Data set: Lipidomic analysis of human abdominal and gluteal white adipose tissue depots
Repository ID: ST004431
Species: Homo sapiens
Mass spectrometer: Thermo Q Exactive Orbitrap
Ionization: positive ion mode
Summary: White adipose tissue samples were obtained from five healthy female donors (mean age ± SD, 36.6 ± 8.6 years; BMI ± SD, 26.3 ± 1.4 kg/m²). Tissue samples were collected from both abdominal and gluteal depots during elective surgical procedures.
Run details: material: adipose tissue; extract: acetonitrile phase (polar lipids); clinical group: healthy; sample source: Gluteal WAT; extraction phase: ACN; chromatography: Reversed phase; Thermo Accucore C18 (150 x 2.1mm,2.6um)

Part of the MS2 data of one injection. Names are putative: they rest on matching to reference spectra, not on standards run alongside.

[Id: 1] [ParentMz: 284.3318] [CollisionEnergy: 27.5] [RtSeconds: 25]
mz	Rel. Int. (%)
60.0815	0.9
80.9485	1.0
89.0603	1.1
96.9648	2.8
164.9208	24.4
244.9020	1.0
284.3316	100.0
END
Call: Unknown.

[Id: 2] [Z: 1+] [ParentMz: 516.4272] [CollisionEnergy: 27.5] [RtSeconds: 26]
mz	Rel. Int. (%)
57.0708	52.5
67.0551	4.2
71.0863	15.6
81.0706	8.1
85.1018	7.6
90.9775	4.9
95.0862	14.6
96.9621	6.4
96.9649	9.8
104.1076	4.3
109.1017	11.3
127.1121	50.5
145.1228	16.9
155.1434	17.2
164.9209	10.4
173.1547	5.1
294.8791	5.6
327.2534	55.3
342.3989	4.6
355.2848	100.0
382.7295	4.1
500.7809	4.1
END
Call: Likely formula C29H54O6 ([M+NH4]+, ion C29H58NO6+).
Assigned peaks: 355.2848: C21H39O4+ | 327.2534: C19H35O4+ | 173.1547: C10H21O2+ | 155.1434: C10H19O+ | 145.1228: C8H17O2+ | 127.1121: C8H15O+ | 109.1017: C8H13+ | 95.0862: C7H11+ | 85.1018: C6H13+ | 81.0706: C6H9+ | 71.0863: C5H11+ | 67.0551: C5H7+ | 57.0708: C4H9+

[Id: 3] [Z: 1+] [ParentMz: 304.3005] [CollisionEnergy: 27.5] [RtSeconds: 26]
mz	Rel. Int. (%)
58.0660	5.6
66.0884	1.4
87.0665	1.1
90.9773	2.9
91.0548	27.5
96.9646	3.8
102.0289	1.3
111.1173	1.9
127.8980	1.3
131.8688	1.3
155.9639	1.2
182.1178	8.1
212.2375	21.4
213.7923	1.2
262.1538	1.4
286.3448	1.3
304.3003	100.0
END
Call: [M]+ of C21H38N: Benzododecinium, CCCCCCCCCCCC[N+](C)(C)Cc1ccccc1, or an isomer much like it.
Assigned peaks: 304.3003: precursor | 212.2375: C14H30N+ loss of C7H8 | 111.1173: C8H15+ | 91.0548: C7H7+ | 58.0660: C3H8N+
Chance of each structure for C21H38N [M]+: 0.97 Benzododecinium, CCCCCCCCCCCC[N+](C)(C)Cc1ccccc1 | 0.03 none of these

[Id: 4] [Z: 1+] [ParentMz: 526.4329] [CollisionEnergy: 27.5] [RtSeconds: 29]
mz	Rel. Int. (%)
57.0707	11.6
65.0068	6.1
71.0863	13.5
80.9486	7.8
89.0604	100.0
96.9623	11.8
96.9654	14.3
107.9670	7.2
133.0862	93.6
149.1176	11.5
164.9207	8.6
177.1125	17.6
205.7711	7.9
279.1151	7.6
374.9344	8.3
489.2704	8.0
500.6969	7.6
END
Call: Likely formula C27H56O8 ([M+NH4]+, ion C27H60NO8+).
Assigned peaks: 149.1176: C7H17O3+ | 71.0863: C5H11+ | 57.0707: C4H9+
Chance of each structure for C27H56O8 [M+NH4]+: 0.30 CCCCCCCCCCCCCOCCOCCOCCOCCOCCOCCOCCO | 0.07 CC(C)CCCCCCCCCCOCCOCCOCCOCCOCCOCCOCCO | 0.63 none of these

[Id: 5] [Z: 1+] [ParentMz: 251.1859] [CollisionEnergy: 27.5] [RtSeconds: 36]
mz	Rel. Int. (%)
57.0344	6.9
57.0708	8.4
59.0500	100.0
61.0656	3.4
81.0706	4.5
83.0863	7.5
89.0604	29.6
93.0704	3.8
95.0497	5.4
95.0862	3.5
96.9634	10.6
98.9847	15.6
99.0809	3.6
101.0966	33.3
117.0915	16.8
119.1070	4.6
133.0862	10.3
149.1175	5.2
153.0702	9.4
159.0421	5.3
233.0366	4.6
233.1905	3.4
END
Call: Likely formula C12H26O5 ([M+H]+, ion C12H27O5+).
Assigned peaks: 149.1175: C7H17O3+ | 133.0862: C6H13O3+ | 119.1070: C6H15O2+ | 117.0915: C6H13O2+ | 101.0966: C6H13O+ | 95.0497: C6H7O+ | 89.0604: C4H9O2+ | 83.0863: C6H11+ | 81.0706: C6H9+ | 59.0500: C3H7O+ | 57.0708: C4H9+ | 57.0344: C3H5O+

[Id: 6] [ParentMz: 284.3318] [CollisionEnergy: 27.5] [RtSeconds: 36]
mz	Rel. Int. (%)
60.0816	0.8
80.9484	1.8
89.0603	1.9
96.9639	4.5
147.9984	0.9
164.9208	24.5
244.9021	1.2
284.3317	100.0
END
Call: Unknown.

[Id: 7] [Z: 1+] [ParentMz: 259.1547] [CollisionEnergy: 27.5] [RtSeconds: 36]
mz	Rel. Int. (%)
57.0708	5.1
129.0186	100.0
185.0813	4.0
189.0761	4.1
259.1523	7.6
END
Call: Likely formula C13H22O5 ([M+H]+, ion C13H23O5+).
Assigned peaks: 259.1523: precursor | 189.0761: C8H13O5+ loss of C5H10 | 129.0186: C5H5O4+ | 57.0708: C4H9+
Chance of each structure for C13H22O5 [M+H]+: 0.07 bis(2-methylpropyl) 3-oxopentanedioate, CC(C)COC(=O)CC(=O)CC(=O)OCC(C)C | 0.07 dibutyl 3-oxopentanedioate, CCCCOC(=O)CC(=O)CC(=O)OCCCC | 0.06 dibutyl 2-acetylpropanedioate, CCCCOC(=O)C(C(C)=O)C(=O)OCCCC | 0.05 bis(2-methylpropyl) 2-acetylpropanedioate, CC(=O)C(C(=O)OCC(C)C)C(=O)OCC(C)C | 0.75 none of these

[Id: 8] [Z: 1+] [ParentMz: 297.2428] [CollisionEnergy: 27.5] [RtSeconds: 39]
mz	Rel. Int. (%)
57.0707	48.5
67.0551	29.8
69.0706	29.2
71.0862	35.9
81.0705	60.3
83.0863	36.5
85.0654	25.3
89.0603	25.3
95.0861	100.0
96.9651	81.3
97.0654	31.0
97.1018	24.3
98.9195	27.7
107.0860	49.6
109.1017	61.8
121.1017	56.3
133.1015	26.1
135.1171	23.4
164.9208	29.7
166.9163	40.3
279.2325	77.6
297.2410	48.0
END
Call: The ion is C18H33O3+.
Assigned peaks: 297.2410: precursor | 279.2325: C18H31O2+ loss of H2O | 135.1171: C10H15+ | 133.1015: C10H13+ | 121.1017: C9H13+ | 109.1017: C8H13+ | 107.0860: C8H11+ | 97.1018: C7H13+ | 97.0654: C6H9O+ | 95.0861: C7H11+ | 85.0654: C5H9O+ | 83.0863: C6H11+ | 81.0705: C6H9+ | 71.0862: C5H11+ | 69.0706: C5H9+ | 67.0551: C5H7+ | 57.0707: C4H9+

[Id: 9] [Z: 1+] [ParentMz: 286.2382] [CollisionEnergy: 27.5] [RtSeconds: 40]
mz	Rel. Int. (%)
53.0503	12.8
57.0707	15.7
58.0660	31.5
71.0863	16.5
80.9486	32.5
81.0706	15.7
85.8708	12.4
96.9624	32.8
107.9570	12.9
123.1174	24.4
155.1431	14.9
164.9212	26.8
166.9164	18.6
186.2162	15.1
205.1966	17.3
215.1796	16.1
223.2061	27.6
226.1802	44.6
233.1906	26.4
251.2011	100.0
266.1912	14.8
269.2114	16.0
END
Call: The ion is C16H32NO3+.
Assigned peaks: 269.2114: C16H29O3+ loss of NH3 | 251.2011: C16H27O2+ loss of H2O + NH3 | 233.1906: C16H25O+ loss of 2 H2O + NH3 | 226.1802: C13H24NO2+ loss of C3H8O | 223.2061: C15H27O+ loss of CH5NO2 | 215.1796: C16H23+ loss of H9NO3 | 205.1966: C15H25+ loss of CH7NO3 | 155.1431: C10H19O+ | 123.1174: C9H15+ | 81.0706: C6H9+ | 71.0863: C5H11+ | 57.0707: C4H9+

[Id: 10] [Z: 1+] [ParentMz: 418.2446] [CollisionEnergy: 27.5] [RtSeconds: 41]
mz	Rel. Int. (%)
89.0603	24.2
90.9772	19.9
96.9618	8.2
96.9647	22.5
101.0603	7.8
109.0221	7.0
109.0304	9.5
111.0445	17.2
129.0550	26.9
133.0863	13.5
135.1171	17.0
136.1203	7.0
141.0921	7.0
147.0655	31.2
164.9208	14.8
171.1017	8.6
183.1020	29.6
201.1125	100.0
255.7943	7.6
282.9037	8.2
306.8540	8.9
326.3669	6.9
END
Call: The ion is C20H36NO8+.
Assigned peaks: 201.1125: C10H17O4+ | 183.1020: C10H15O3+ | 171.1017: C9H15O3+ | 147.0655: C6H11O4+ | 141.0921: C8H13O2+ | 135.1171: C10H15+ | 133.0863: C6H13O3+ | 129.0550: C6H9O3+ | 111.0445: C6H7O2+ | 101.0603: C5H9O2+ | 89.0603: C4H9O2+

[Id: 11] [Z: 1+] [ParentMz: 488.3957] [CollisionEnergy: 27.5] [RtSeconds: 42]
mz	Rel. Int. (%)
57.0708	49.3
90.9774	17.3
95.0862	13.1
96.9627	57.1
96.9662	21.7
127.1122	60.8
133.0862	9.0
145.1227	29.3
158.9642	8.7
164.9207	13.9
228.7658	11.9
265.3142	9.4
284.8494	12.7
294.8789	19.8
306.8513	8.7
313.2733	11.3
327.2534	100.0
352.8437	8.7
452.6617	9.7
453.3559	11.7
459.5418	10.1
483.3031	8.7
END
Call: Ion formula probably C27H54NO6+.
Assigned peaks: 327.2534: C19H35O4+ | 145.1227: C8H17O2+ | 127.1122: C8H15O+ | 95.0862: C7H11+ | 57.0708: C4H9+

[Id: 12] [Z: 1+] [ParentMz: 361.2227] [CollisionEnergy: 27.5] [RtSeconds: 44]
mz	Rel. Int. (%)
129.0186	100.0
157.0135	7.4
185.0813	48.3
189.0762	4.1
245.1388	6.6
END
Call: [M+H]+, C18H32O7, CCCCOC(=O)CC(O)(CC(=O)OCCCC)C(=O)OCCCC, Tributyl citrate [level 2].
Assigned peaks: 185.0813: C9H13O4+ | 157.0135: C6H5O5+ | 129.0186: C5H5O4+

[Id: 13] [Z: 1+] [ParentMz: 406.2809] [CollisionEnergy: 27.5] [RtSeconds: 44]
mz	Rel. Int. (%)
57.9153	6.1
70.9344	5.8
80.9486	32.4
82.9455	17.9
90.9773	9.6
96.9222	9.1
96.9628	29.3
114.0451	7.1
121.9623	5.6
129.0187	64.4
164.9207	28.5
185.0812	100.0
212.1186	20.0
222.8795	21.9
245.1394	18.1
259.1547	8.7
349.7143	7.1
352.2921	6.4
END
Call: Likely formula C20H36O7 ([M+NH4]+, ion C20H40NO7+).
Assigned peaks: 259.1547: C13H23O5+ | 245.1394: C12H21O5+ | 185.0812: C9H13O4+ | 129.0187: C5H5O4+
Chance of each structure for C20H36O7 [M+NH4]+: 0.20 CCCCCCOC(=O)C(O)(CC(=O)OCCCC)CC(=O)OCCCC | 0.12 CCCCCCOC(=O)CC(O)(CC(=O)OCCCC)C(=O)OCCCC (in silico) | 0.68 none of these

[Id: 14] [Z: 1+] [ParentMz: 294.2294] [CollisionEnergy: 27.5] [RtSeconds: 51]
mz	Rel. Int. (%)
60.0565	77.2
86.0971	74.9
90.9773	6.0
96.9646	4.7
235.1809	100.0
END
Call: No annotation.

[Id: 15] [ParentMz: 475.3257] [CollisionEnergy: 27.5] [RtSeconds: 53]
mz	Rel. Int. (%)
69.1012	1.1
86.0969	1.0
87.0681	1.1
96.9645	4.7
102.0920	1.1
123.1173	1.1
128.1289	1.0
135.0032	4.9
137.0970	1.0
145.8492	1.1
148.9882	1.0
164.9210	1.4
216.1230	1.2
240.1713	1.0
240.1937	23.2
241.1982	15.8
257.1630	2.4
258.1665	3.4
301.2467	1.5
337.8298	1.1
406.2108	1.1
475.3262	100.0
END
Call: Unknown.

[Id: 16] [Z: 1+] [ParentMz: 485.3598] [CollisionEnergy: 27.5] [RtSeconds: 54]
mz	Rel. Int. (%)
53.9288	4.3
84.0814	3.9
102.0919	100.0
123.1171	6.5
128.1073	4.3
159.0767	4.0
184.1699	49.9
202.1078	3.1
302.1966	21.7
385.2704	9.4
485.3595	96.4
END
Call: The ion is C26H49N2O6+.
Assigned peaks: 485.3595: precursor | 385.2704: C20H37N2O5+ | 302.1966: C15H28NO5+ | 184.1699: C11H22NO+ | 159.0767: C6H11N2O3+ | 128.1073: C7H14NO+ | 123.1171: C9H15+ | 102.0919: C5H12NO+

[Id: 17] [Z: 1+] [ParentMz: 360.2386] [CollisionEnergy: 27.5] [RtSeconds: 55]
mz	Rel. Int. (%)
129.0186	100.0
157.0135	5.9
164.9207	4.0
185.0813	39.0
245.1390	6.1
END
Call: Likely formula C18H30O6 ([M+NH4]+, ion C18H34NO6+).
Assigned peaks: 245.1390: C12H21O5+ | 185.0813: C9H13O4+ | 157.0135: C6H5O5+ | 129.0186: C5H5O4+
Chance of each structure: 0.41 tributyl (Z)-prop-1-ene-1,2,3-tricarboxylate, CCCCOC(=O)C=C(CC(=O)OCCCC)C(=O)OCCCC as [M+NH4]+ | 0.10 tris(2-methylpropyl) (E)-prop-1-ene-1,2,3-tricarboxylate, CC(C)COC(=O)C=C(CC(=O)OCC(C)C)C(=O)OCC(C)C as [M+NH4]+ | 0.10 tributan-2-yl (Z)-prop-1-ene-1,2,3-tricarboxylate, CCC(C)OC(=O)C=C(CC(=O)OC(C)CC)C(=O)OC(C)CC as [M+NH4]+ | 0.05 dibutyl 2-(2-amino-2-oxoethyl)-2-butoxybutanedioate, CCCCOC(=O)CC(CC(N)=O)(OCCCC)C(=O)OCCCC as [M+H]+ | 0.34 none of these

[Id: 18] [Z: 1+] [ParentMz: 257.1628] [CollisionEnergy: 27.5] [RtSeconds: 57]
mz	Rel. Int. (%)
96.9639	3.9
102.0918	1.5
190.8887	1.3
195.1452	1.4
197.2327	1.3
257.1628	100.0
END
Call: No annotation.

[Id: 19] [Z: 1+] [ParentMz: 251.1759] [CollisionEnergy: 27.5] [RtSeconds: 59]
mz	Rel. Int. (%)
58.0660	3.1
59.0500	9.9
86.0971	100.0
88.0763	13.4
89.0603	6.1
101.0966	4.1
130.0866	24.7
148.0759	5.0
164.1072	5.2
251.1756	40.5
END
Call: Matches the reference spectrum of Lidocaine-N-Oxide. Formula C14H22N2O2, ion [M+H]+, structure CC[N+]([O-])(CC)CC(=O)Nc1c(C)cccc1C.
Assigned peaks: 251.1756: precursor | 164.1072: C10H14NO+ (*CC(=O)Nc1c(C)cccc1C) | 148.0759: C9H10NO+ (*C(=O)Nc1c(C)cccc1C) | 130.0866: C6H12NO2+ (*C(=O)C[N+]([O-])(CC)CC) | 88.0763: C4H10NO+ (*[N+]([O-])(CC)CC) | 86.0971: C5H12N+ | 58.0660: C3H8N+

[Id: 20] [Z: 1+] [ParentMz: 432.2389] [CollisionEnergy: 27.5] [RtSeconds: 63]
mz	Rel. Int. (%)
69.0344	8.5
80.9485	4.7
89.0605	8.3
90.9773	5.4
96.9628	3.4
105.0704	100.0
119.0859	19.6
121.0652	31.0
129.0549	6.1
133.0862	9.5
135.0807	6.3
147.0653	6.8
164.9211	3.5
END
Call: Likely formula C24H30O6 ([M+NH4]+, ion C24H34NO6+).
Assigned peaks: 147.0653: C6H11O4+ | 135.0807: C9H11O+ | 129.0549: C6H9O3+ | 121.0652: C8H9O+ | 119.0859: C9H11+ | 105.0704: C8H9+ | 69.0344: C4H5O+

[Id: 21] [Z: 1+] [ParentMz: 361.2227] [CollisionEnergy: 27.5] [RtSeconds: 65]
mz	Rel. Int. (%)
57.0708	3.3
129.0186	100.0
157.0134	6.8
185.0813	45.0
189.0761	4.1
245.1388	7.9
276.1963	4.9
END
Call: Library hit: Tributyl citrate; C18H32O7; [M+H]+; C(C)CCOC(=O)CC(O)(CC(=O)OCCCC)C(=O)OCCCC. Stereochemistry is not determined.
Assigned peaks: 185.0813: C9H13O4+ | 157.0134: C6H5O5+ | 129.0186: C5H5O4+ | 57.0708: C4H9+ (*CCCC)

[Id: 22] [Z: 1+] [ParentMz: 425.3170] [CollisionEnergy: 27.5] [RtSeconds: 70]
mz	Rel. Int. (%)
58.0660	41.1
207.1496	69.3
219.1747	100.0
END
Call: The ion is C27H41N2O2+.
Assigned peaks: 219.1747: C15H23O+ | 207.1496: C12H19N2O+ | 58.0660: C3H8N+
Chance of each structure for C27H40N2O2 [M+H]+: 0.12 CCN(CC(=O)Nc1c(C)cccc1C)Cc1cc(C(C)(C)C)c(O)c(C(C)(C)C)c1 (in silico) | 0.88 none of these

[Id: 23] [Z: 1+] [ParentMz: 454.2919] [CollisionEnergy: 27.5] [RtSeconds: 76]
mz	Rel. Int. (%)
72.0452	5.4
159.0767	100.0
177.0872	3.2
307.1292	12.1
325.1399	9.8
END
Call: Likely formula C23H36N2O6 ([M+NH4]+, ion C23H40N3O6+).
Assigned peaks: 325.1399: C15H21N2O6+ | 159.0767: C6H11N2O3+ | 72.0452: C3H6NO+
Chance of each structure for C23H36N2O6 [M+NH4]+: 0.23 CC(C)(C)c1cc(CCC(=O)OCCNC(=O)C(=O)NCCO)cc(C(C)(C)C)c1O (in silico) | 0.77 none of these

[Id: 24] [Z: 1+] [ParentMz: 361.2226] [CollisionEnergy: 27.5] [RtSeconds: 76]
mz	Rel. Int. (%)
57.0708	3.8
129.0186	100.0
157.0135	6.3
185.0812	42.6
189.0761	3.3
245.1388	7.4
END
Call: Neutral formula C18H32O7 ([M+H]+); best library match Tributyl citrate, SMILES CCCCOC(=O)CC(O)(CC(=O)OCCCC)C(=O)OCCCC. Stereochemistry is not determined.
Assigned peaks: 185.0812: C9H13O4+ | 157.0135: C6H5O5+ | 129.0186: C5H5O4+ | 57.0708: C4H9+ (*CCCC)

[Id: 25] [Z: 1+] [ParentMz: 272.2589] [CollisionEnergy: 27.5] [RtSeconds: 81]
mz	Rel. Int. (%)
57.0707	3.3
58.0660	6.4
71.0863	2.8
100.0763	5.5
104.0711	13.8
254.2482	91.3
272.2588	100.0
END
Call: Likely formula C16H33NO2 ([M+H]+, ion C16H34NO2+).
Assigned peaks: 272.2588: precursor | 254.2482: C16H32NO+ loss of H2O | 104.0711: C4H10NO2+ | 100.0763: C5H10NO+ | 58.0660: C3H8N+
Chance of each structure for C16H33NO2 [M+H]+: 0.11 CCCCCCCCCCCCN1CCOC(O)C1 (in silico) | 0.89 none of these
